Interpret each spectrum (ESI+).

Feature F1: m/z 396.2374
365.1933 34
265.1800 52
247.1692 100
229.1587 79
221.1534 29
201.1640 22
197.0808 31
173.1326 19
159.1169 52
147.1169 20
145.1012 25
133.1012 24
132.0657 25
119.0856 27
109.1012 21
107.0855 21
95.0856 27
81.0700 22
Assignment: Ion formula C21H34NO6+; adduct and structure open. Elutes at 251 s.
Peaks:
- 265.1800 = C16H25O3+
- 247.1692 = C16H23O2+
- 229.1587 = C16H21O+
- 221.1534 = C14H21O2+
- 201.1640 = C15H21+
- 197.0808 = C10H13O4+
- 173.1326 = C13H17+
- 159.1169 = C12H15+
- 147.1169 = C11H15+
- 145.1012 = C11H13+
- 132.0657 = C5H10NO3+
- 119.0856 = C9H11+
- 109.1012 = C8H13+
- 107.0855 = C8H11+
- 95.0856 = C7H11+
- 81.0700 = C6H9+

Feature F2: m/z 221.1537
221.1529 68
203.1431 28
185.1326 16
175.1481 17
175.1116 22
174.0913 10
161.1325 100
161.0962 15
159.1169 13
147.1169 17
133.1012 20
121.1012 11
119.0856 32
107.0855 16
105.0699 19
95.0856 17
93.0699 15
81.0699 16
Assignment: Ion formula C14H21O2+; adduct and structure open. Elutes at 252 s.
Peaks:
- 221.1529 = C14H21O2+ (precursor)
- 203.1431 = C14H19O+ (H2O lost)
- 185.1326 = C14H17+ (2 H2O lost)
- 175.1481 = C13H19+ (CH2O2 lost)
- 175.1116 = C12H15O+ (C2H6O lost)
- 161.1325 = C12H17+ (C2H4O2 lost)
- 161.0962 = C11H13O+ (C3H8O lost)
- 159.1169 = C12H15+ (C2H6O2 lost)
- 147.1169 = C11H15+ (C3H6O2 lost)
- 119.0856 = C9H11+
- 107.0855 = C8H11+
- 105.0699 = C8H9+
- 95.0856 = C7H11+
- 93.0699 = C7H9+
- 81.0699 = C6H9+

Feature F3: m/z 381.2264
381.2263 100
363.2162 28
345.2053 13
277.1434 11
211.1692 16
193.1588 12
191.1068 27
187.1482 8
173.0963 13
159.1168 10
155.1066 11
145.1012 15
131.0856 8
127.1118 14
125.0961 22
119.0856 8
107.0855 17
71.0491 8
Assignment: Ion formula C21H33O6+; adduct and structure open. Elutes at 251 s.
Peaks:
- 381.2263 = C21H33O6+ (precursor)
- 363.2162 = C21H31O5+ (H2O lost)
- 345.2053 = C21H29O4+ (2 H2O lost)
- 277.1434 = C16H21O4+
- 211.1692 = C13H23O2+
- 193.1588 = C13H21O+
- 191.1068 = C12H15O2+
- 187.1482 = C14H19+
- 173.0963 = C12H13O+
- 159.1168 = C12H15+
- 155.1066 = C9H15O2+
- 145.1012 = C11H13+
- 131.0856 = C10H11+
- 127.1118 = C8H15O+
- 125.0961 = C8H13O+
- 119.0856 = C9H11+
- 107.0855 = C8H11+
- 71.0491 = C4H7O+

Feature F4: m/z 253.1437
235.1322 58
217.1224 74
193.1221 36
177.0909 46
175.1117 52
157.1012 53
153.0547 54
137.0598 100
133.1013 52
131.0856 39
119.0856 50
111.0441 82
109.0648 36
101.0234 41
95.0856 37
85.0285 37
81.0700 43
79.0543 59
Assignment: Ion formula C14H21O4+; adduct and structure open. Elutes at 251 s.
Peaks:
- 235.1322 = C14H19O3+ (H2O lost)
- 217.1224 = C14H17O2+ (2 H2O lost)
- 193.1221 = C12H17O2+ (C2H4O2 lost)
- 177.0909 = C11H13O2+ (C3H8O2 lost)
- 175.1117 = C12H15O+ (C2H6O3 lost)
- 157.1012 = C12H13+ (C2H8O4 lost)
- 153.0547 = C8H9O3+
- 137.0598 = C8H9O2+
- 131.0856 = C10H11+
- 119.0856 = C9H11+
- 111.0441 = C6H7O2+
- 109.0648 = C7H9O+
- 101.0234 = C4H5O3+
- 95.0856 = C7H11+
- 85.0285 = C4H5O2+
- 81.0700 = C6H9+
- 79.0543 = C6H7+

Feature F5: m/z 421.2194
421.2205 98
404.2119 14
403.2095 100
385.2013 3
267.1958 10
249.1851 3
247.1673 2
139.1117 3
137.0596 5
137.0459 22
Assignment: Likely formula C21H34O7 ([M+Na]+, ion C21H34NaO7+). Elutes at 253 s.
Peaks:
- 421.2205 = C21H34NaO7+ (precursor)
- 403.2095 = C21H32NaO6+ (H2O lost)
- 267.1958 = C16H27O3+
- 137.0596 = C8H9O2+

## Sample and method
Organism or sample type: Alternaria
Instrument: Q Exactive
Run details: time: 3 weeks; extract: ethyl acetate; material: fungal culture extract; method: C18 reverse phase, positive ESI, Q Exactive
Study: Chemical and Genetic Fungal Diversity
